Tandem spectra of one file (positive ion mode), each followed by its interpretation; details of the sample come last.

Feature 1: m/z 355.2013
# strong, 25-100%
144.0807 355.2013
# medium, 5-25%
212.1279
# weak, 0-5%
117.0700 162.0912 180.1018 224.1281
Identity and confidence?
Level 2: Yohimbine | C21H26N2O3 | [M+H]+ | COC(=O)C1C(O)CCC2CN3CCc4c([nH]c5ccccc45)C3CC21. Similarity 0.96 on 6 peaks.
Fragment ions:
- 355.2013 = C21H27N2O3+ precursor
- 224.1281 = C12H18NO3+ (C9H9N lost)
- 212.1279 = C11H18NO3+ (C10H9N lost)
- 180.1018 = C10H14NO2+ (C11H13NO lost)
- 162.0912 = C10H12NO+ (C11H15NO2 lost)
- 144.0807 = C10H10N+
- 117.0700 = C9H9+

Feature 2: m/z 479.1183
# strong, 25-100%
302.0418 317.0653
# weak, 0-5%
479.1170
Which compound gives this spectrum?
The ion is C22H23O12+. Class: Flavonoids. Estimated probability 1.00.
Fragment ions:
- 479.1170 = C22H23O12+ precursor
- 317.0653 = C16H13O7+ (C6H10O5 lost)
- 302.0418 = C15H10O7+•

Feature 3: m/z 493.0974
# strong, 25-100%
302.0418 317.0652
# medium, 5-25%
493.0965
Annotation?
Likely formula C22H20O13 ([M+H]+, ion C22H21O13+). Estimated probability 1.00.
Fragment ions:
- 493.0965 = C22H21O13+ precursor
- 317.0652 = C16H13O7+ (C6H8O6 lost)
- 302.0418 = C15H10O7+•

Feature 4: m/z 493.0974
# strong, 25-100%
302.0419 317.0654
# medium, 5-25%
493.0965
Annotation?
Likely formula C22H20O13 ([M+H]+, ion C22H21O13+). Class: Flavonoids. Estimated probability 1.00.
Fragment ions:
- 493.0965 = C22H21O13+ precursor
- 317.0654 = C16H13O7+ (C6H8O6 lost)
- 302.0419 = C15H10O7+•

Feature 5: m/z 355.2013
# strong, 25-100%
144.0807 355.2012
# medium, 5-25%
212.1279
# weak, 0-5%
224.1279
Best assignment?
The ion is C21H27N2O3+. Estimated probability 1.00.
Fragment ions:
- 355.2012 = C21H27N2O3+ precursor
- 224.1279 = C12H18NO3+ (C9H9N lost)
- 212.1279 = C11H18NO3+ (C10H9N lost)
- 144.0807 = C10H10N+

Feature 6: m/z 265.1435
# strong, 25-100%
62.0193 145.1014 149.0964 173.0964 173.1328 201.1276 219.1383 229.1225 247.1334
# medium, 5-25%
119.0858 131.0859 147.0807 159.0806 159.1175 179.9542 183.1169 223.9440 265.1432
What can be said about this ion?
Likely formula C15H20O4 ([M+H]+, ion C15H21O4+). Estimated probability 0.92.
Fragment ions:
- 265.1432 = C15H21O4+ precursor
- 247.1334 = C15H19O3+ (H2O lost)
- 229.1225 = C15H17O2+ (2 H2O lost)
- 219.1383 = C14H19O2+ (CH2O2 lost)
- 201.1276 = C14H17O+ (CH2O2 + H2O lost)
- 183.1169 = C14H15+ (CH6O4 lost)
- 173.1328 = C13H17+ (C2H4O4 lost)
- 173.0964 = C12H13O+ (C3H8O3 lost)
- 159.1175 = C12H15+ (C3H6O4 lost)
- 159.0806 = C11H11O+ (C4H10O3 lost)
- 149.0964 = C10H13O+ (C5H8O3 lost)
- 147.0807 = C10H11O+ (C5H10O3 lost)
- 145.1014 = C11H13+ (C4H8O4 lost)
- 131.0859 = C10H11+ (C5H10O4 lost)
- 119.0858 = C9H11+ (C6H10O4 lost)

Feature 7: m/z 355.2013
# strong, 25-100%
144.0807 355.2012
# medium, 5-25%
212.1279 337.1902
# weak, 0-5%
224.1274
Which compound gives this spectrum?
Putatively Yohimbine (C21H26N2O3, [M+H]+): COC(=O)C1C(O)CCC2CN3CCc4c([nH]c5ccccc45)C3CC21. Compound class: Alkaloids and derivatives > Yohimbine alkaloids.
Fragment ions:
- 355.2012 = C21H27N2O3+ precursor
- 224.1274 = C12H18NO3+ (C9H9N lost)
- 212.1279 = C11H18NO3+ (C10H9N lost)
- 144.0807 = C10H10N+

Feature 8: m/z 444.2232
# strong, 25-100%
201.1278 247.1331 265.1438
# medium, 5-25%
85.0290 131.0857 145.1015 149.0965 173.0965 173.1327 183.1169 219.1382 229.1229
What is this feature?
Likely formula C21H30O9 ([M+NH4]+, ion C21H34NO9+). Class: Prenol lipids. Estimated probability 0.98.
Fragment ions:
- 265.1438 = C15H21O4+ (C6H13NO5 lost)
- 247.1331 = C15H19O3+ (C6H15NO6 lost)
- 229.1229 = C15H17O2+
- 219.1382 = C14H19O2+
- 201.1278 = C14H17O+
- 183.1169 = C14H15+
- 173.1327 = C13H17+
- 173.0965 = C12H13O+
- 149.0965 = C10H13O+
- 145.1015 = C11H13+
- 131.0857 = C10H11+
- 85.0290 = C4H5O2+

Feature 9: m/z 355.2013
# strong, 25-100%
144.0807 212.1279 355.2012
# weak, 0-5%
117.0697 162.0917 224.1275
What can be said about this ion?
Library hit: Yohimbine; C21H26N2O3; [M+H]+; C(=O)(OC)C1C(O)CCC2CN3CCc4c([nH]c5ccccc45)C3CC21.
Fragment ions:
- 355.2012 = C21H27N2O3+ precursor
- 224.1275 = C12H18NO3+ (C9H9N lost)
- 212.1279 = C11H18NO3+ (C10H9N lost)
- 162.0917 = C10H12NO+ (C11H15NO2 lost)
- 144.0807 = C10H10N+
- 117.0697 = C9H9+

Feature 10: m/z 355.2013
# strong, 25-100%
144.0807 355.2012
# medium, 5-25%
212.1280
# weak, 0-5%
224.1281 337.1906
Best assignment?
Yohimbine, C21H26N2O3, [M+H]+, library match (level 2). SMILES COC(=O)C1C(O)CCC2CN3CCc4c([nH]c5ccccc45)C3CC21.
Fragment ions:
- 355.2012 = C21H27N2O3+ precursor
- 224.1281 = C12H18NO3+ (C9H9N lost)
- 212.1280 = C11H18NO3+ (C10H9N lost)
- 144.0807 = C10H10N+

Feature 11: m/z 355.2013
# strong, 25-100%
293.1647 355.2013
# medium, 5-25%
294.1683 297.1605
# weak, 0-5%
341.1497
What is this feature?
The ion is C21H27N2O3+. Estimated probability 0.94.
Fragment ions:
- 355.2013 = C21H27N2O3+ precursor
- 297.1605 = C18H21N2O2+ (C3H6O lost)
- 293.1647 = C19H21N2O+ (C2H6O2 lost)

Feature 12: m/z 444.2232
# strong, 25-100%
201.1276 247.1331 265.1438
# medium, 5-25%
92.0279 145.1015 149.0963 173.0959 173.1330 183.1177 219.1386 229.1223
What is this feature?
Likely formula C21H30O9 ([M+NH4]+, ion C21H34NO9+). Class: Prenol lipids. Estimated probability 0.98.
Fragment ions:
- 265.1438 = C15H21O4+ (C6H13NO5 lost)
- 247.1331 = C15H19O3+ (C6H15NO6 lost)
- 229.1223 = C15H17O2+
- 219.1386 = C14H19O2+
- 201.1276 = C14H17O+
- 183.1177 = C14H15+
- 173.1330 = C13H17+
- 173.0959 = C12H13O+
- 149.0963 = C10H13O+
- 145.1015 = C11H13+

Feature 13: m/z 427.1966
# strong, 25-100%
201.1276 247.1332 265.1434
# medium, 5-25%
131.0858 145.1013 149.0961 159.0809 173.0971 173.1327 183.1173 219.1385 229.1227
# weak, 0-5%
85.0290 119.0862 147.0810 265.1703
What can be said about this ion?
The ion is C21H31O9+. Estimated probability 0.91.
Fragment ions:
- 265.1434 = C15H21O4+ (C6H10O5 lost)
- 247.1332 = C15H19O3+ (C6H12O6 lost)
- 229.1227 = C15H17O2+ (C6H14O7 lost)
- 219.1385 = C14H19O2+
- 201.1276 = C14H17O+
- 183.1173 = C14H15+
- 173.1327 = C13H17+
- 173.0971 = C12H13O+
- 159.0809 = C11H11O+
- 149.0961 = C10H13O+
- 147.0810 = C10H11O+
- 145.1013 = C11H13+
- 131.0858 = C10H11+
- 119.0862 = C9H11+
- 85.0290 = C4H5O2+

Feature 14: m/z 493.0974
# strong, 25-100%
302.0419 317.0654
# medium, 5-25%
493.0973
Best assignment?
Likely formula C22H20O13 ([M+H]+, ion C22H21O13+). Estimated probability 1.00.
Fragment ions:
- 493.0973 = C22H21O13+ precursor
- 317.0654 = C16H13O7+ (C6H8O6 lost)
- 302.0419 = C15H10O7+•

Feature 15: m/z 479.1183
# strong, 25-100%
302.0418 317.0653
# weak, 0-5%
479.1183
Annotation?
The ion is C22H23O12+. Class: Flavonoids. Estimated probability 1.00.
Fragment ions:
- 479.1183 = C22H23O12+ precursor
- 317.0653 = C16H13O7+ (C6H10O5 lost)
- 302.0418 = C15H10O7+•

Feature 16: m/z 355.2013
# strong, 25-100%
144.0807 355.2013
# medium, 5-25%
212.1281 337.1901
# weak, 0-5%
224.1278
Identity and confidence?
The ion is C21H27N2O3+. Estimated probability 1.00.
Fragment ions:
- 355.2013 = C21H27N2O3+ precursor
- 337.1901 = C21H25N2O2+ (H2O lost)
- 224.1278 = C12H18NO3+ (C9H9N lost)
- 212.1281 = C11H18NO3+ (C10H9N lost)
- 144.0807 = C10H10N+

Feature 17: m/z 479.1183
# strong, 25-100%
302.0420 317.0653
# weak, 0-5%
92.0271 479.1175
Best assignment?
The ion is C22H23O12+. Estimated probability 1.00.
Fragment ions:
- 479.1175 = C22H23O12+ precursor
- 317.0653 = C16H13O7+ (C6H10O5 lost)
- 302.0420 = C15H10O7+•

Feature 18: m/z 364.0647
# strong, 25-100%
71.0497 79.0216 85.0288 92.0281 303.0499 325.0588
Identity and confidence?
Not annotated.

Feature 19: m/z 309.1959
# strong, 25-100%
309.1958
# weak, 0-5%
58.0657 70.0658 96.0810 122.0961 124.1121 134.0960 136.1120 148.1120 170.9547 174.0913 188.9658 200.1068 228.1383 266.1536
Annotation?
The ion is C20H25N2O+. Estimated probability 1.00.
Fragment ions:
- 309.1958 = C20H25N2O+ precursor
- 266.1536 = C18H20NO+ (C2H5N lost)
- 228.1383 = C15H18NO+ (C5H7N lost)
- 200.1068 = C13H14NO+ (C7H11N lost)
- 174.0913 = C11H12NO+ (C9H13N lost)
- 148.1120 = C10H14N+ (C10H11NO lost)
- 136.1120 = C9H14N+ (C11H11NO lost)
- 134.0960 = C9H12N+ (C11H13NO lost)
- 124.1121 = C8H14N+ (C12H11NO lost)
- 122.0961 = C8H12N+ (C12H13NO lost)
- 96.0810 = C6H10N+
- 70.0658 = C4H8N+
- 58.0657 = C3H8N+

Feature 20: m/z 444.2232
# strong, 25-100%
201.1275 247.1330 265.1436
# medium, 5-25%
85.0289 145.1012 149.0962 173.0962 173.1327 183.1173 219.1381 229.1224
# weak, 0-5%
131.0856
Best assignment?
Likely formula C21H30O9 ([M+NH4]+, ion C21H34NO9+). Class: Prenol lipids. Estimated probability 0.98.
Fragment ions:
- 265.1436 = C15H21O4+ (C6H13NO5 lost)
- 247.1330 = C15H19O3+ (C6H15NO6 lost)
- 229.1224 = C15H17O2+
- 219.1381 = C14H19O2+
- 201.1275 = C14H17O+
- 183.1173 = C14H15+
- 173.1327 = C13H17+
- 173.0962 = C12H13O+
- 149.0962 = C10H13O+
- 145.1012 = C11H13+
- 85.0289 = C4H5O2+

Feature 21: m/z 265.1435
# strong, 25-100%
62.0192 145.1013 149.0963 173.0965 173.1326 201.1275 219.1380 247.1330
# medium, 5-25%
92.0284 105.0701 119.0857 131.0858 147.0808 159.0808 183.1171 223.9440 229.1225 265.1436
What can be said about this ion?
The ion is C15H21O4+. Class: Prenol lipids. Estimated probability 1.00.
Fragment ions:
- 265.1436 = C15H21O4+ precursor
- 247.1330 = C15H19O3+ (H2O lost)
- 229.1225 = C15H17O2+ (2 H2O lost)
- 219.1380 = C14H19O2+ (CH2O2 lost)
- 201.1275 = C14H17O+ (CH2O2 + H2O lost)
- 183.1171 = C14H15+ (CH6O4 lost)
- 173.1326 = C13H17+ (C2H4O4 lost)
- 173.0965 = C12H13O+ (C3H8O3 lost)
- 159.0808 = C11H11O+ (C4H10O3 lost)
- 149.0963 = C10H13O+ (C5H8O3 lost)
- 147.0808 = C10H11O+ (C5H10O3 lost)
- 145.1013 = C11H13+ (C4H8O4 lost)
- 131.0858 = C10H11+ (C5H10O4 lost)
- 119.0857 = C9H11+ (C6H10O4 lost)
- 105.0701 = C8H9+ (C7H12O4 lost)

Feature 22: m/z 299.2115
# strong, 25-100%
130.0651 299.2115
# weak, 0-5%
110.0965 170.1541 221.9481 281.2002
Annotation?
Likely formula C19H26N2O ([M+H]+, ion C19H27N2O+). Estimated probability 0.71.
Possible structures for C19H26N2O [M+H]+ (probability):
- CCC1CN2CCC1CC2C(O)C1CC=Nc2ccccc21, p=0.16
- none of these, p=0.84
Fragment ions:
- 299.2115 = C19H27N2O+ precursor
- 170.1541 = C10H20NO+ (C9H7N lost)
- 130.0651 = C9H8N+ (C10H19NO lost)

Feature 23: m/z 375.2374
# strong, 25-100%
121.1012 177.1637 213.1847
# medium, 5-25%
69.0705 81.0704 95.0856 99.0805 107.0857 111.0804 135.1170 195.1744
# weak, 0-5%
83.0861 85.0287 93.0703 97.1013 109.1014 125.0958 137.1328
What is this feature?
The ion is C19H35O7+. Class: Prenol lipids. Estimated probability 1.00.
Fragment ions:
- 213.1847 = C13H25O2+ (C6H10O5 lost)
- 195.1744 = C13H23O+ (C6H12O6 lost)
- 177.1637 = C13H21+ (C6H14O7 lost)
- 137.1328 = C10H17+
- 135.1170 = C10H15+
- 125.0958 = C8H13O+
- 121.1012 = C9H13+
- 111.0804 = C7H11O+
- 107.0857 = C8H11+
- 99.0805 = C6H11O+
- 95.0856 = C7H11+
- 93.0703 = C7H9+
- 85.0287 = C4H5O2+
- 81.0704 = C6H9+
- 69.0705 = C5H9+

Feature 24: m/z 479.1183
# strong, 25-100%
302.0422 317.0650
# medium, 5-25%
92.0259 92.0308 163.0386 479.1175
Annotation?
The ion is C22H23O12+. Class: Flavonoids. Estimated probability 1.00.
Fragment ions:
- 479.1175 = C22H23O12+ precursor
- 317.0650 = C16H13O7+ (C6H10O5 lost)
- 302.0422 = C15H10O7+•
- 163.0386 = C9H7O3+

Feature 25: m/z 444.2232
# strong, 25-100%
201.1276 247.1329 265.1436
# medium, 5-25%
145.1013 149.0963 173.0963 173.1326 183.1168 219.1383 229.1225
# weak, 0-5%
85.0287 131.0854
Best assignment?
Likely formula C21H30O9 ([M+NH4]+, ion C21H34NO9+). Class: Prenol lipids. Estimated probability 0.98.
Fragment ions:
- 265.1436 = C15H21O4+ (C6H13NO5 lost)
- 247.1329 = C15H19O3+ (C6H15NO6 lost)
- 229.1225 = C15H17O2+
- 219.1383 = C14H19O2+
- 201.1276 = C14H17O+
- 183.1168 = C14H15+
- 173.1326 = C13H17+
- 173.0963 = C12H13O+
- 149.0963 = C10H13O+
- 145.1013 = C11H13+
- 131.0854 = C10H11+
- 85.0287 = C4H5O2+

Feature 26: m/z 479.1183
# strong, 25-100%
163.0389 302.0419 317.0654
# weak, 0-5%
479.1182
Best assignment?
The ion is C22H23O12+. Estimated probability 1.00.
Fragment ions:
- 479.1182 = C22H23O12+ precursor
- 317.0654 = C16H13O7+ (C6H10O5 lost)
- 302.0419 = C15H10O7+•
- 163.0389 = C9H7O3+

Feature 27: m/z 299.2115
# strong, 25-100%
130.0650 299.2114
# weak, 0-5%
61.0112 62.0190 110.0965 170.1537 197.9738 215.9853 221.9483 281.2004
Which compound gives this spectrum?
Likely formula C19H26N2O ([M+H]+, ion C19H27N2O+). Estimated probability 0.71.
Possible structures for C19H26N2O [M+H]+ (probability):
- CCC1CN2CCC1CC2C(O)C1CC=Nc2ccccc21, p=0.16
- none of these, p=0.84
Fragment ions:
- 299.2114 = C19H27N2O+ precursor
- 170.1537 = C10H20NO+ (C9H7N lost)
- 130.0650 = C9H8N+ (C10H19NO lost)

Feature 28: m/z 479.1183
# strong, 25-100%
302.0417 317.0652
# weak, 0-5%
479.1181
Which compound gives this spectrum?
The ion is C22H23O12+. Class: Flavonoids. Estimated probability 1.00.
Fragment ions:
- 479.1181 = C22H23O12+ precursor
- 317.0652 = C16H13O7+ (C6H10O5 lost)
- 302.0417 = C15H10O7+•

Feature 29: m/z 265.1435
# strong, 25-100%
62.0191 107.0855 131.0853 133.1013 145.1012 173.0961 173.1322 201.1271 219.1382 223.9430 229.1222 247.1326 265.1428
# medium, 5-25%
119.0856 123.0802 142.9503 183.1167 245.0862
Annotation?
The ion is C15H21O4+. Class: Prenol lipids. Estimated probability 1.00. May be an in-source fragment of scan 25.
Fragment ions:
- 265.1428 = C15H21O4+ precursor
- 247.1326 = C15H19O3+ (H2O lost)
- 229.1222 = C15H17O2+ (2 H2O lost)
- 219.1382 = C14H19O2+ (CH2O2 lost)
- 201.1271 = C14H17O+ (CH2O2 + H2O lost)
- 183.1167 = C14H15+ (CH6O4 lost)
- 173.1322 = C13H17+ (C2H4O4 lost)
- 173.0961 = C12H13O+ (C3H8O3 lost)
- 145.1012 = C11H13+ (C4H8O4 lost)
- 133.1013 = C10H13+ (C5H8O4 lost)
- 131.0853 = C10H11+ (C5H10O4 lost)
- 123.0802 = C8H11O+ (C7H10O3 lost)
- 119.0856 = C9H11+ (C6H10O4 lost)
- 107.0855 = C8H11+ (C7H10O4 lost)
